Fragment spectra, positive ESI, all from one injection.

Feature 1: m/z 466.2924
69.0695 3
81.0696 5 C6H9+
83.0853 6 C6H11+
93.0696 3
95.0853 6 C7H11+
97.1010 5 C7H13+
98.9839 4 H4O4P+
107.0856 3
109.1009 3
121.1011 4
135.1165 4
155.0101 3
216.0630 4 C5H15NO6P+
294.2794 11 C19H36NO+ loss of C3H9O6P
325.2739 100 C20H37O3+ loss of C2H8NO4P
326.2772 20
405.2403 5 C20H38O6P+ loss of C2H7NO
448.2823 10 C22H43NO6P+ loss of H2O
466.2930 23 C22H45NO7P+ (precursor)
ID: Fragments are those of a lysophosphatidylethanolamine. Mass fits LPE 17:1, C22H44NO7P, as [M+H]+. RT = 747 s

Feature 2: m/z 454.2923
71.0851 4 C5H11+
81.0693 4
85.1009 7 C6H13+
95.0851 6 C7H11+
98.9838 5 H4O4P+
109.1010 3
155.0103 4
216.0631 5 C5H15NO6P+
282.2791 16 C18H36NO+ loss of C3H9O6P
313.2734 100 C19H37O3+ loss of C2H8NO4P
393.2401 6 C19H38O6P+ loss of C2H7NO
436.2818 13 C21H43NO6P+ loss of H2O
454.2927 27 C21H45NO7P+ (precursor)
ID: lysophosphatidylethanolamine; LPE 16:0; C21H44NO7P; [M+H]+. The spectrum gives chain length, not branching or attachment site. RT = 759 s

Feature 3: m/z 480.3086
76.0755 6 C3H10NO+
83.0852 11 C6H11+
95.0851 9 C7H11+
97.1009 6 C7H13+
109.1007 6 C8H13+
121.1012 6 C9H13+
135.1162 5 C10H15+
325.2737 46 C20H37O3+ loss of C3H10NO4P
339.2886 100 C21H39O3+ loss of C2H8NO4P
480.3079 52 C23H47NO7P+ (precursor)
ID: Fragments are those of a lysophosphatidylethanolamine. Mass fits LPE 18:1, C23H46NO7P, as [M+H]+. RT = 759 s

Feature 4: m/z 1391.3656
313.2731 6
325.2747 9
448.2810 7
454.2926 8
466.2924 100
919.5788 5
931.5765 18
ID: No annotation. RT = 753 s

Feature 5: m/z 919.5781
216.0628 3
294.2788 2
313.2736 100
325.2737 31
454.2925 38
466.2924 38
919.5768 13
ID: No annotation. RT = 748 s

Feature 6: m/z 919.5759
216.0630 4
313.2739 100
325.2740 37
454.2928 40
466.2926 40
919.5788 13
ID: Unknown. RT = 747 s

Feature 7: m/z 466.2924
69.0694 3
81.0695 5 C6H9+
83.0851 7 C6H11+
93.0696 3
95.0852 7 C7H11+
97.1009 5 C7H13+
98.9838 3
107.0855 3
109.1009 3
121.1007 4
135.1167 4
216.0631 3
294.2795 8 C19H36NO+ loss of C3H9O6P
325.2735 100 C20H37O3+ loss of C2H8NO4P
326.2769 19
405.2401 3
448.2819 6 C22H43NO6P+ loss of H2O
466.2925 14 C22H45NO7P+ (precursor)
ID: Lipid: LPE 17:1 (C22H44NO7P, [M+H]+). Double-bond position and branching are not determined. Co-elutes with scan 5, which gives this ion as a fragment: possibly formed in the source. RT = 745 s

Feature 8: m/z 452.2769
69.0694 3
81.0695 5 C6H9+
83.0851 6 C6H11+
93.0696 3
95.0851 6 C7H11+
97.1008 4 C7H13+
98.9840 5 H4O4P+
107.0853 2
109.1007 3
121.1007 5 C9H13+
135.1164 4 C10H15+
155.0100 4
216.0627 5 C5H15NO6P+
237.2209 2
280.2630 15 C18H34NO+ loss of C3H9O6P
311.2574 100 C19H35O3+ loss of C2H8NO4P
312.2608 18
391.2239 7 C19H36O6P+ loss of C2H7NO
434.2657 18 C21H41NO6P+ loss of H2O
452.2761 40 C21H43NO7P+ (precursor)
ID: Fragments are those of a lysophosphatidylethanolamine. Mass fits LPE 16:1, C21H42NO7P, as [M+H]+. Double-bond position and branching are not determined. RT = 722 s

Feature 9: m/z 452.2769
69.0695 3
81.0695 5 C6H9+
83.0851 6 C6H11+
93.0697 3
95.0851 7 C7H11+
97.1007 4 C7H13+
98.9838 5 H4O4P+
107.0848 3
109.1008 3
121.1008 5 C9H13+
135.1164 4 C10H15+
155.0099 4
216.0627 5 C5H15NO6P+
237.2210 2
280.2631 15 C18H34NO+ loss of C3H9O6P
311.2576 100 C19H35O3+ loss of C2H8NO4P
312.2611 18
391.2238 7 C19H36O6P+ loss of C2H7NO
434.2656 17 C21H41NO6P+ loss of H2O
452.2762 39 C21H43NO7P+ (precursor)
ID: Level 3: LPE 16:1 | C21H42NO7P | [M+H]+. RT = 723 s

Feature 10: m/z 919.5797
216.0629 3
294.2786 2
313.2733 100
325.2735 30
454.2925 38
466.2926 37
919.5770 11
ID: No annotation. RT = 750 s

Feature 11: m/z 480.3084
76.0750 13 C3H10NO+
95.0859 13 C7H11+
109.1010 6 C8H13+
156.0425 5 C3H11NO4P+
325.2739 100 C20H37O3+ loss of C3H10NO4P
480.3082 94 C23H47NO7P+ (precursor)
ID: Ion C23H47NO7P+, likely [M+H]+ of C23H46NO7P; structure open. RT = 758 s.
Structure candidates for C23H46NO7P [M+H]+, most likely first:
- CCCCCCCC=CCCCCCCCC(=O)OCC(O)COP(=O)(O)OCCNC (in silico) (13%)
- none of these (87%)

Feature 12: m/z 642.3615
83.0852 8 C6H11+
95.0850 8 C7H11+
97.1001 7 C7H13+
109.1006 6 C8H13+
121.1008 7 C9H13+
135.1161 5 C10H15+
220.0363 15 C7H11NO5P+
304.0790 18 C8H19NO9P+
339.2889 100 C21H39O3+
606.3389 7 C29H53NO10P+ loss of 2 H2O
624.3481 10 C29H55NO11P+ loss of H2O
642.3594 30 C29H57NO12P+ (precursor)
ID: Formula only (level 4): C29H56NO12P, [M+H]+. RT = 744 s

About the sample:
Species: Halomonas
MS platform: impact II
Strain: McH1-25
Medium: broth
Extract: Lyophilized
Data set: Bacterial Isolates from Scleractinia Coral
